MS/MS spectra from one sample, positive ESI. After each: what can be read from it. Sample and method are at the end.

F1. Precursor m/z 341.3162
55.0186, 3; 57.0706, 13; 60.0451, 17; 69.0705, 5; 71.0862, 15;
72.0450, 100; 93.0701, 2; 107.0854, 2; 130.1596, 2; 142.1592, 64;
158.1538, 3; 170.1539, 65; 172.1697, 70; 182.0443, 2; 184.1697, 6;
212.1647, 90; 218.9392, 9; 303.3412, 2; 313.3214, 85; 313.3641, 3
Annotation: Ion C20H41N2O2+, likely [M+H]+ of C20H40N2O2; structure open. Estimated probability 0.92. Elutes at 615 s.
Annotated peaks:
57.0706: C4H9+
60.0451: C2H6NO+
69.0705: C5H9+
71.0862: C5H11+
72.0450: C3H6NO+
142.1592: C9H20N+
170.1539: C10H20NO+
172.1697: C10H22NO+
184.1697: C11H22NO+
212.1647: C12H22NO2+
313.3214: C19H41N2O+ (loss of CO)

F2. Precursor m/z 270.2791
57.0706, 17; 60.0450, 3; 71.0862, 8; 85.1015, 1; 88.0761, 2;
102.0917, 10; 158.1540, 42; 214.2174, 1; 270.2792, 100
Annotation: Ion C17H36NO+, likely [M+H]+ of C17H35NO; structure open. Estimated probability 0.95. Elutes at 630 s.
Ranked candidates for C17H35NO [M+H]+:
N,N-bis(2-ethylhexyl)formamide, CCCCC(CC)CN(C=O)CC(CC)CCCC: 0.28
N,N-dioctylformamide, CCCCCCCCN(C=O)CCCCCCCC: 0.06
N-octylnonanamide, CCCCCCCCNC(=O)CCCCCCCC: 0.04
none of these: 0.62
Annotated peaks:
57.0706: C4H9+
60.0450: C2H6NO+
71.0862: C5H11+
88.0761: C4H10NO+
102.0917: C5H12NO+
158.1540: C9H20NO+
270.2792: C17H36NO+ (precursor)

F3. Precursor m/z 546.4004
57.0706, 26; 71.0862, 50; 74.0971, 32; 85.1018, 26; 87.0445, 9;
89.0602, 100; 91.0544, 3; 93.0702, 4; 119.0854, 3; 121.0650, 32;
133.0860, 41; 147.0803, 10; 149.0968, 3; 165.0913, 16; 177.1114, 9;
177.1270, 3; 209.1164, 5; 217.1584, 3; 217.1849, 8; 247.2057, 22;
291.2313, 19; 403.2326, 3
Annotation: Composition C29H56NO8+; not identified further. Likely class: Phenol ethers. Estimated probability 1.00. Elutes at 617 s.
Annotated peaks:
57.0706: C4H9+
71.0862: C5H11+
85.1018: C6H13+
87.0445: C4H7O2+
121.0650: C8H9O+
147.0803: C10H11O+
165.0913: C10H13O2+
247.2057: C17H27O+
291.2313: C19H31O2+

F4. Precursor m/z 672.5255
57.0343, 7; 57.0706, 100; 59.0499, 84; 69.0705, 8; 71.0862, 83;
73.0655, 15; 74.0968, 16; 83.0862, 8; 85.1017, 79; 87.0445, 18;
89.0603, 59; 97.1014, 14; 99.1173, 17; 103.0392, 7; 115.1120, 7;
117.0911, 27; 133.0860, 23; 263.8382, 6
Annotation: Ion C34H74NO11+, likely [M+NH4]+ of C34H70O11; structure open. Likely class: Organooxygen compounds. Estimated probability 0.95. Elutes at 628 s.
Ranked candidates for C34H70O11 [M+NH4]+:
CCCCCCCCCCOCC(C)OCC(C)OCC(C)OCC(C)OCCOCCOCCOCCOCCOCCO (in silico): 0.15
none of these: 0.85
Annotated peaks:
57.0343: C3H5O+
57.0706: C4H9+
59.0499: C3H7O+
69.0705: C5H9+
71.0862: C5H11+
73.0655: C4H9O+
83.0862: C6H11+
85.1017: C6H13+
87.0445: C4H7O2+
89.0603: C4H9O2+
97.1014: C7H13+
99.1173: C7H15+
103.0392: C4H7O3+
115.1120: C7H15O+
117.0911: C6H13O2+
133.0860: C6H13O3+

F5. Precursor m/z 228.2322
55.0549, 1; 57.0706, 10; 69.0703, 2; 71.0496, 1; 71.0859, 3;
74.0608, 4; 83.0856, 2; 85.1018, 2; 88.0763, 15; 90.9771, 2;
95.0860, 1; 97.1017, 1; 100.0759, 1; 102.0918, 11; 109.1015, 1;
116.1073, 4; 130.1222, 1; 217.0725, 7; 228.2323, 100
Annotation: Tetradecanamide, CCCCCCCCCCCCCC(N)=O or a close isomer (C14H29NO, [M+H]+). Likely class: Fatty Acyls. Estimated probability 0.92. Elutes at 619 s.
Ranked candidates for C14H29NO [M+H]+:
Tetradecanamide, CCCCCCCCCCCCCC(N)=O: 0.92
none of these: 0.08
Annotated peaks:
55.0549: C4H7+
57.0706: C4H9+
69.0703: C5H9+
71.0496: C4H7O+
71.0859: C5H11+
74.0608: C3H8NO+
83.0856: C6H11+
85.1018: C6H13+
88.0763: C4H10NO+
95.0860: C7H11+
97.1017: C7H13+
100.0759: C5H10NO+
102.0918: C5H12NO+
109.1015: C8H13+
116.1073: C6H14NO+
130.1222: C7H16NO+ (loss of C7H14)
228.2323: C14H30NO+ (precursor)

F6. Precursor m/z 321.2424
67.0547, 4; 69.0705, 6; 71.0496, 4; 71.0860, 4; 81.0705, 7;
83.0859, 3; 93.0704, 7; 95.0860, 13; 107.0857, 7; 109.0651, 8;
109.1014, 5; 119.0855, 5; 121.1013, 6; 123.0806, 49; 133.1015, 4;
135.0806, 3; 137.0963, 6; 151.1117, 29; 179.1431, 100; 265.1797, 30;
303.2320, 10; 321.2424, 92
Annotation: Composition C20H33O3+; not identified further. Estimated probability 1.00. Elutes at 600 s.
Annotated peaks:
69.0705: C5H9+
71.0860: C5H11+
81.0705: C6H9+
93.0704: C7H9+
95.0860: C7H11+
107.0857: C8H11+
109.0651: C7H9O+
109.1014: C8H13+
119.0855: C9H11+
121.1013: C9H13+
123.0806: C8H11O+
133.1015: C10H13+
137.0963: C9H13O+
151.1117: C10H15O+
179.1431: C12H19O+
265.1797: C16H25O3+ (loss of C4H8)
303.2320: C20H31O2+ (loss of H2O)
321.2424: C20H33O3+ (precursor)

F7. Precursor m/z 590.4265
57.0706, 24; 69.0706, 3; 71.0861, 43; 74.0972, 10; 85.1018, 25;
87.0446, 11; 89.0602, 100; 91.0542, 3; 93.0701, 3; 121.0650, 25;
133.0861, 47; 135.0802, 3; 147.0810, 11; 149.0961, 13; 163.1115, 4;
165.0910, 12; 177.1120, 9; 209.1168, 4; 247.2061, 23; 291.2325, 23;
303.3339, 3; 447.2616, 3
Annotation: Ion C31H60NO9+, likely [M+NH4]+ of C31H56O9; structure open. Likely class: Phenol ethers. Estimated probability 0.97. Elutes at 618 s.
Ranked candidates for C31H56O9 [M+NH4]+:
CCCCCCCCCc1ccc(OCCOCCOCCOCCOCCOCCOCCOCCO)cc1: 0.42
CCCCCCC(C)(C)c1ccc(OCCOCCOCCOCCOCCOCCOCCOCCO)cc1: 0.07
CCC(C)CCC(CC)c1ccc(OCCOCCOCCOCCOCCOCCOCCOCCO)cc1: 0.03
none of these: 0.48
Annotated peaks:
57.0706: C4H9+
71.0861: C5H11+
85.1018: C6H13+
87.0446: C4H7O2+
121.0650: C8H9O+
147.0810: C10H11O+
149.0961: C10H13O+
165.0910: C10H13O2+
209.1168: C12H17O3+
247.2061: C17H27O+
291.2325: C19H31O2+

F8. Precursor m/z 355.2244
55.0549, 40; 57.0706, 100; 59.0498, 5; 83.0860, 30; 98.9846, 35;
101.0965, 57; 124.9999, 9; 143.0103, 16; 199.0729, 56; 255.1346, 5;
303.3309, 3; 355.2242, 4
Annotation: Ion C16H36O6P+, likely [M+H]+ of C16H35O6P; structure open. Likely class: Organic phosphoric acids and derivatives. Estimated probability 0.94. Elutes at 600 s.
Ranked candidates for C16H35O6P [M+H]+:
CCCCOCCOP(=O)(OCCCC)OCCOCCCC (in silico): 0.22
none of these: 0.78
Annotated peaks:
55.0549: C4H7+
57.0706: C4H9+
59.0498: C3H7O+
83.0860: C6H11+
98.9846: H4O4P+
101.0965: C6H13O+
124.9999: C2H6O4P+
143.0103: C2H8O5P+
199.0729: C6H16O5P+
355.2242: C16H36O6P+ (precursor)

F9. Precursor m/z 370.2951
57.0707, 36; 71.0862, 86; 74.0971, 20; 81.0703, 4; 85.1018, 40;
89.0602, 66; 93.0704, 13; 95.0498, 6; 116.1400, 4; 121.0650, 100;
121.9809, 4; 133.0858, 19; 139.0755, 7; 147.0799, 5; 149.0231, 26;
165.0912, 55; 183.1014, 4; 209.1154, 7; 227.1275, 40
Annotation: Composition C21H40NO4+; not identified further. Estimated probability 1.00. Elutes at 622 s.
Annotated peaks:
57.0707: C4H9+
71.0862: C5H11+
81.0703: C6H9+
85.1018: C6H13+
93.0704: C7H9+
95.0498: C6H7O+
121.0650: C8H9O+
139.0755: C8H11O2+
147.0799: C10H11O+
165.0912: C10H13O2+
227.1275: C12H19O4+

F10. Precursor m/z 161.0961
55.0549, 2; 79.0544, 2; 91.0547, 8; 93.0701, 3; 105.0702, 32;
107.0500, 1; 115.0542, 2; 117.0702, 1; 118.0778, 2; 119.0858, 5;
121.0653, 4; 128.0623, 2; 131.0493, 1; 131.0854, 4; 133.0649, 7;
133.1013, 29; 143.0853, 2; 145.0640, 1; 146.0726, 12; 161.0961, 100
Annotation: Composition C11H13O+; not identified further. Estimated probability 1.00. Elutes at 602 s.
Annotated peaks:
55.0549: C4H7+
79.0544: C6H7+ (loss of C5H6O)
91.0547: C7H7+ (loss of C4H6O)
93.0701: C7H9+ (loss of C4H4O)
105.0702: C8H9+ (loss of C3H4O)
107.0500: C7H7O+ (loss of C4H6)
115.0542: C9H7+ (loss of C2H6O)
119.0858: C9H11+ (loss of C2H2O)
121.0653: C8H9O+ (loss of C3H4)
131.0854: C10H11+ (loss of CH2O)
133.0649: C9H9O+ (loss of C2H4)
133.1013: C10H13+ (loss of CO)
143.0853: C11H11+ (loss of H2O)
145.0640: C10H9O+ (loss of CH4)
146.0726: C10H10O+•
161.0961: C11H13O+ (precursor)

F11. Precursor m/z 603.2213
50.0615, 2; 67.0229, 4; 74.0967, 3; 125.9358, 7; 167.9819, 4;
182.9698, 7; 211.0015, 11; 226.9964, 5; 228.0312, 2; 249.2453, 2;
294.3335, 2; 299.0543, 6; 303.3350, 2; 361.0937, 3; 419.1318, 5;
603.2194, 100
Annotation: No confident match or formula. Elutes at 601 s.

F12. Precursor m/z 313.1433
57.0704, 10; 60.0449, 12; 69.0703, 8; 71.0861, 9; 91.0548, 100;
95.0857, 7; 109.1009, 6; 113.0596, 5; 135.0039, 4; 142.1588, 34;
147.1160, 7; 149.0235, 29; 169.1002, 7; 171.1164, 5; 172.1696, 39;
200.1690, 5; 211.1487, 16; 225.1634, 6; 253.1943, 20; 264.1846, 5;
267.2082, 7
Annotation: Ion C19H21O4+, likely [M+H]+ of C19H20O4; structure open. Likely class: Benzene and substituted derivatives. Estimated probability 0.91. Elutes at 613 s.
Annotated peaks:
57.0704: C4H9+
69.0703: C5H9+
71.0861: C5H11+
91.0548: C7H7+
95.0857: C7H11+
109.1009: C8H13+
113.0596: C6H9O2+
147.1160: C11H15+
149.0235: C8H5O3+
171.1164: C13H15+
211.1487: C16H19+
225.1634: C17H21+ (loss of C2O4)

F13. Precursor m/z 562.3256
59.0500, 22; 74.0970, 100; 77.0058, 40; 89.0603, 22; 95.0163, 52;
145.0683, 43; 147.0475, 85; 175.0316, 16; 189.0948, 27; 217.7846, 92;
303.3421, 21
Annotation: Unknown. Elutes at 631 s.

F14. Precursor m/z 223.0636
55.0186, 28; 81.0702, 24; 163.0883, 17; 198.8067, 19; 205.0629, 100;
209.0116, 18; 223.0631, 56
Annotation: No confident match or formula. Elutes at 611 s.

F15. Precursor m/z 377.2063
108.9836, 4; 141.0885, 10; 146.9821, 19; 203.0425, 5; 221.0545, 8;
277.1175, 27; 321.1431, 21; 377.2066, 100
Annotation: Ion C16H35NaO6P+, likely [M+Na]+ of C16H35O6P; structure open. Likely class: Organic phosphoric acids and derivatives. Estimated probability 0.99. Elutes at 600 s.
Ranked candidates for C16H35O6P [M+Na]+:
CCCCOCCOP(=O)(OCCCC)OCCOCCCC (in silico): 0.22
none of these: 0.78
Annotated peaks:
141.0885: C6H14NaO2+
146.9821: C2H5NaO4P+
221.0545: C6H15NaO5P+
277.1175: C10H23NaO5P+
321.1431: C12H27NaO6P+ (loss of C4H8)
377.2066: C16H35NaO6P+ (precursor)

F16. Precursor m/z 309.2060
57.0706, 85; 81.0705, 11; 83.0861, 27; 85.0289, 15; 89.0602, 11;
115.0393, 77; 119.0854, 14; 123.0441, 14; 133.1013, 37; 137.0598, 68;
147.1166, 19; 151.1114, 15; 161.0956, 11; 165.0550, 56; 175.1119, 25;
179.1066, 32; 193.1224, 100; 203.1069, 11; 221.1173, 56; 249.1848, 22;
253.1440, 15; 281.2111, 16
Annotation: Composition C18H29O4+; not identified further. Estimated probability 1.00. Elutes at 596 s.
Annotated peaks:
57.0706: C4H9+
81.0705: C6H9+
83.0861: C6H11+
85.0289: C4H5O2+
115.0393: C5H7O3+
119.0854: C9H11+
123.0441: C7H7O2+
133.1013: C10H13+
137.0598: C8H9O2+
147.1166: C11H15+
151.1114: C10H15O+
161.0956: C11H13O+
165.0550: C9H9O3+
175.1119: C12H15O+
179.1066: C11H15O2+
193.1224: C12H17O2+
221.1173: C13H17O3+ (loss of C5H12O)
249.1848: C16H25O2+ (loss of C2H4O2)
253.1440: C14H21O4+ (loss of C4H8)
281.2111: C17H29O3+ (loss of CO)

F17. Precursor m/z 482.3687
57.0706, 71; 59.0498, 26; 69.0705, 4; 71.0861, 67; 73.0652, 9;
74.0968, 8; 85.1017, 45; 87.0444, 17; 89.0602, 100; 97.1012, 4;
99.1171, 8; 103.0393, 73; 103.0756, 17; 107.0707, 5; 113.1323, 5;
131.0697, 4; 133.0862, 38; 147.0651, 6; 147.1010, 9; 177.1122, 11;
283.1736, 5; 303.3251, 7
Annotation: Ion C24H52NO8+, likely [M+NH4]+ of C24H48O8; structure open. Estimated probability 0.98. Elutes at 628 s.
Ranked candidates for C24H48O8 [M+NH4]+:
3,6,9,12,15,18-Hexaoxatriacontanoic acid, CCCCCCCCCCCCOCCOCCOCCOCCOCCOCC(=O)O: 0.24
CCCCCCCCOCCOCCOCCOCCOCCOCC(=O)OC(C)(C)C: 0.07
none of these: 0.69
Annotated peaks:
57.0706: C4H9+
59.0498: C3H7O+
69.0705: C5H9+
71.0861: C5H11+
73.0652: C4H9O+
85.1017: C6H13+
87.0444: C4H7O2+
89.0602: C4H9O2+
99.1171: C7H15+
103.0393: C4H7O3+
103.0756: C5H11O2+
107.0707: C4H11O3+
113.1323: C8H17+
131.0697: C6H11O3+
133.0862: C6H13O3+
147.0651: C6H11O4+
147.1010: C7H15O3+
177.1122: C8H17O4+

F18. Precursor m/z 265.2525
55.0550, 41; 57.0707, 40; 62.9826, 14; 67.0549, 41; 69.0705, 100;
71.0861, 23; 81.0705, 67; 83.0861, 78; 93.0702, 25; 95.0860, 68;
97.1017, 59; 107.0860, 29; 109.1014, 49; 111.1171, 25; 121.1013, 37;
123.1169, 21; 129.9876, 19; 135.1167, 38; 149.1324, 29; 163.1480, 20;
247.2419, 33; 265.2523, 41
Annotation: Ion C18H33O+, likely [M+H-H2O]+ of C18H34O2; structure open. Likely class: Fatty Acyls. Estimated probability 0.93. Elutes at 620 s.
Annotated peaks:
55.0550: C4H7+
57.0707: C4H9+
67.0549: C5H7+
69.0705: C5H9+
71.0861: C5H11+
81.0705: C6H9+
83.0861: C6H11+
93.0702: C7H9+
95.0860: C7H11+
97.1017: C7H13+
107.0860: C8H11+
109.1014: C8H13+
111.1171: C8H15+
121.1013: C9H13+
123.1169: C9H15+
135.1167: C10H15+
149.1324: C11H17+
163.1480: C12H19+
247.2419: C18H31+ (loss of H2O)
265.2523: C18H33O+ (precursor)

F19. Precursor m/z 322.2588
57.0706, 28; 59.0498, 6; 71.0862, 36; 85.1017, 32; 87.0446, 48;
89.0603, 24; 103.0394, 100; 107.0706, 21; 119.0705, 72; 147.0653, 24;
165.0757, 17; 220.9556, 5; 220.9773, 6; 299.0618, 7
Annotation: Ion C16H36NO5+, likely [M+NH4]+ of C16H32O5; structure open. Estimated probability 0.95. Elutes at 591 s.
Ranked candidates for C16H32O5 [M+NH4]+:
2-[2-(2-decoxyethoxy)ethoxy]acetic acid, CCCCCCCCCCOCCOCCOCC(=O)O (in silico): 0.13
none of these: 0.87
Annotated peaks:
57.0706: C4H9+
59.0498: C3H7O+
71.0862: C5H11+
85.1017: C6H13+
87.0446: C4H7O2+
89.0603: C4H9O2+
103.0394: C4H7O3+
107.0706: C4H11O3+
119.0705: C5H11O3+
147.0653: C6H11O4+
165.0757: C6H13O5+

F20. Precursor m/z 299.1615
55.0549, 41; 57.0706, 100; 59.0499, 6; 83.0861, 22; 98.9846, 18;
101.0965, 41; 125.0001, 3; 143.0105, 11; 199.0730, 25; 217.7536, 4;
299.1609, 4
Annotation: Neutral formula C12H27O6P ([M+H]+); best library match Bis(2-butoxyethyl) hydrogen phosphate, SMILES CCCCOCCOP(=O)(O)OCCOCCCC. Elutes at 604 s.
Annotated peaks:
55.0549: C4H7+
57.0706: C4H9+
59.0499: C3H7O+
83.0861: C6H11+
98.9846: H4O4P+
101.0965: C6H13O+
143.0105: C2H8O5P+
199.0730: C6H16O5P+
299.1609: C12H28O6P+ (precursor)

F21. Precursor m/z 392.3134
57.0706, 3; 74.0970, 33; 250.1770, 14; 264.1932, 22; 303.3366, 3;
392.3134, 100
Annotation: Composition C22H43NNaO3+; not identified further. Another ion of the same compound would help confirm this. Estimated probability 0.98. Elutes at 607 s.
Annotated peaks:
57.0706: C4H9+
74.0970: C4H12N+
264.1932: C14H27NNaO2+
392.3134: C22H43NNaO3+ (precursor)

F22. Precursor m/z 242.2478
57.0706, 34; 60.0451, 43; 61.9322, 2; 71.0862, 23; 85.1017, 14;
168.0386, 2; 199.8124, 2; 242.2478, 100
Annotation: Ion C15H32NO+, likely [M+H]+ of C15H31NO; structure open. Estimated probability 0.98. Elutes at 608 s.
Ranked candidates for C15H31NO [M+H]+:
N-tridecan-2-ylacetamide, CCCCCCCCCCCC(C)NC(C)=O: 0.13
N-tridecylacetamide, CCCCCCCCCCCCCNC(C)=O: 0.13
6-Acetamidotridecane, CCCCCCCC(CCCCC)NC(C)=O: 0.05
none of these: 0.69
Annotated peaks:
57.0706: C4H9+
60.0451: C2H6NO+
71.0862: C5H11+
85.1017: C6H13+
242.2478: C15H32NO+ (precursor)

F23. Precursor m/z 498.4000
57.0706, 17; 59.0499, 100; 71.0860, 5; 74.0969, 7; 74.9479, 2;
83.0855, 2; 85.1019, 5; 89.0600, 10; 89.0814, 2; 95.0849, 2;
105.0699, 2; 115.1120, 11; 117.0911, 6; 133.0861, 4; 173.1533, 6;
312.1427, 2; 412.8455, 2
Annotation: Ion C25H56NO8+, likely [M+NH4]+ of C25H52O8; structure open. Likely class: Organooxygen compounds. Estimated probability 0.95. Elutes at 592 s.
Ranked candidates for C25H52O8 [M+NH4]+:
CCCCOCC(C)OCC(C)OCC(C)OCC(C)OCC(C)OCC(C)OCC(C)O: 0.36
CCCCOC(C)COC(C)COC(C)COC(C)COC(C)COC(C)COC(C)CO: 0.07
CCC(C)OCC(C)OCC(C)OCC(C)OCC(C)OCC(C)OCC(C)OCC(C)O: 0.05
CC(C)COC(C)COC(C)COC(C)COC(C)COC(C)COC(C)COC(C)CO: 0.04
none of these: 0.48
Annotated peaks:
57.0706: C4H9+
59.0499: C3H7O+
71.0860: C5H11+
85.1019: C6H13+
89.0600: C4H9O2+
115.1120: C7H15O+
117.0911: C6H13O2+
173.1533: C10H21O2+

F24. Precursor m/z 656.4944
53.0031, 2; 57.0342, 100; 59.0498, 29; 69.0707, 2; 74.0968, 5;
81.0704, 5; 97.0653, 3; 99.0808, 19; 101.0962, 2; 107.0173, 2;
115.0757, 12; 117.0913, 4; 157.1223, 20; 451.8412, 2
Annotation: Ion C33H70NO11+, likely [M+NH4]+ of C33H66O11; structure open. Likely class: Organooxygen compounds. Estimated probability 0.96. Elutes at 603 s.
Ranked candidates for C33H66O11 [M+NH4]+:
C=CCOCC(C)OCC(C)OCC(C)OCC(C)OCC(C)OCC(C)OCC(C)OCC(C)OCC(C)OCC(C)O (in silico): 0.10
C=CCOC(C)COC(C)COC(C)COC(C)COC(C)COC(C)COC(C)COC(C)COC(C)COC(C)CO (in silico): 0.08
CCC(C)(C)C(=O)OCC(C)OCC(C)OCC(C)OCC(C)OCC(C)OCC(C)OCC(C)OCC(C)OCC(C)O: 0.03
C=CCOCCCOCCCOCCCOCCCOCCCOCCCOCCCOCCCOCCCOCC(C)O: 0.03
none of these: 0.76
Annotated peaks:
57.0342: C3H5O+
59.0498: C3H7O+
81.0704: C6H9+
99.0808: C6H11O+
115.0757: C6H11O2+
157.1223: C9H17O2+

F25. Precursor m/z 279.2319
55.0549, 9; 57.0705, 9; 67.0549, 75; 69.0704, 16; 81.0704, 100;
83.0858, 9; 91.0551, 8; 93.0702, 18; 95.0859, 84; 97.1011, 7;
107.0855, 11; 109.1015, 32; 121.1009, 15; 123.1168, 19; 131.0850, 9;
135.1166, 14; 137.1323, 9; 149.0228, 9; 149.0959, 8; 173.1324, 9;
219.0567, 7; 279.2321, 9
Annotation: Composition C18H31O2+; not identified further. Likely class: Fatty Acyls. Estimated probability 1.00. Elutes at 598 s.
Annotated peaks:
55.0549: C4H7+
57.0705: C4H9+
67.0549: C5H7+
69.0704: C5H9+
81.0704: C6H9+
83.0858: C6H11+
91.0551: C7H7+
93.0702: C7H9+
95.0859: C7H11+
97.1011: C7H13+
107.0855: C8H11+
109.1015: C8H13+
121.1009: C9H13+
123.1168: C9H15+
131.0850: C10H11+
135.1166: C10H15+
137.1323: C10H17+
149.0959: C10H13O+
279.2321: C18H31O2+ (precursor)

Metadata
Source given for the study: environmental samples
Instrument: Q Exactive HF
Preparation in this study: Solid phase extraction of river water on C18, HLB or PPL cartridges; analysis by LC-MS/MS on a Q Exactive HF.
Sample metadata: material: river water dissolved organic matter; extract: PPL solid phase extraction
Study: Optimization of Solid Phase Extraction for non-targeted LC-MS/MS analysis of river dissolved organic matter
